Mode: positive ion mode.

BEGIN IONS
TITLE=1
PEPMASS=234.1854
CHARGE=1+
56.9937 4
57.0703 6 C4H9+ (loss of C11H15NO)
88.0216 9
105.0338 70 C7H5O+ (loss of C8H19N)
123.1157 5
179.1068 9
194.9790 6
202.1382 5
234.1858 100 C15H24NO+ precursor
END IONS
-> The ion is C15H24NO+. Likely class: Benzene and substituted derivatives. (p = 1.00). It comes off at 4.2 min.

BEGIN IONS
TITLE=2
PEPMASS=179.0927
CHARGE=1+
54.0343 11 C3H4N+ (loss of C5H7N3O)
66.9273 8
72.9651 8
73.0288 14
95.0606 13 C5H7N2+ (loss of C3H4N2O)
98.0601 9 C5H8NO+ (loss of C3H3N3)
109.0762 12 C6H9N2+ (loss of C2H2N2O)
119.0491 11
121.0760 16 C7H9N2+ (loss of CH2N2O)
122.0833 8
126.0664 88 C5H8N3O+ (loss of C3H3N)
135.0912 15
136.0871 15 C7H10N3+ (loss of HNCO)
137.0707 16 C7H9N2O+ (loss of CH2N2)
137.0818 8 C6H9N4+ (loss of C2H2O)
137.1073 17
138.0665 12 C6H8N3O+ (loss of C2H3N)
138.1027 46
139.0863 14 C7H11N2O+ (loss of CN2)
148.1864 10
150.1030 12
151.0871 13
161.0712 12
161.1070 11
162.0659 17 C8H8N3O+ (loss of NH3)
162.1030 10
163.0868 9
179.0941 100 C8H11N4O+ precursor
END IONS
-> The ion is C8H11N4O+. (p = 0.94). It comes off at 6.1 min.

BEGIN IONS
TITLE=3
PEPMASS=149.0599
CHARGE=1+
57.0111 4
70.0374 5
79.0545 5 C6H7+ (loss of C3H2O2)
87.0442 7
96.9740 4
105.0337 81 C7H5O+ (loss of C2H4O)
107.0956 4
110.0838 7
121.0284 7 C7H5O2+ (loss of C2H4)
121.0761 4
122.0194 6
149.0603 100 C9H9O2+ precursor
END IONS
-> C9H9O2+; most likely C9H8O2 as [M+H]+. No structure assigned. (p = 0.97). It comes off at 4.0 min.
Candidates for C9H8O2 [M+H]+, with the chance of each: Vinyl benzoate, C=COC(=O)c1ccccc1: 0.43 | 2,4-benzodioxepine, C1=c2ccccc2=COCO1: 0.05 | something else: 0.52

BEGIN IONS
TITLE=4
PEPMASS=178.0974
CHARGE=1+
54.0343 18 C3H4N+ (loss of C6H8N2O)
73.0287 17
88.0215 17
95.0603 14 C5H7N2+ (loss of C4H5NO)
116.9167 10
116.9719 33
126.0664 100 C5H8N3O+ (loss of C4H4)
137.0715 14 C7H9N2O+ (loss of C2H3N)
137.1075 12
138.0664 20 C6H8N3O+ (loss of C3H4)
139.9881 20
150.1282 10
152.9810 9
155.9336 16
161.0708 10 C9H9N2O+ (loss of NH3)
178.0975 21 C9H12N3O+ precursor
END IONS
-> The ion is C9H12N3O+. (p = 0.92). It comes off at 6.4 min.

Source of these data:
Instrument: Q Exactive
Run type: blank
Method: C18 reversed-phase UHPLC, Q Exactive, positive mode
Data set: EMP 500 Metabolomics
Keywords: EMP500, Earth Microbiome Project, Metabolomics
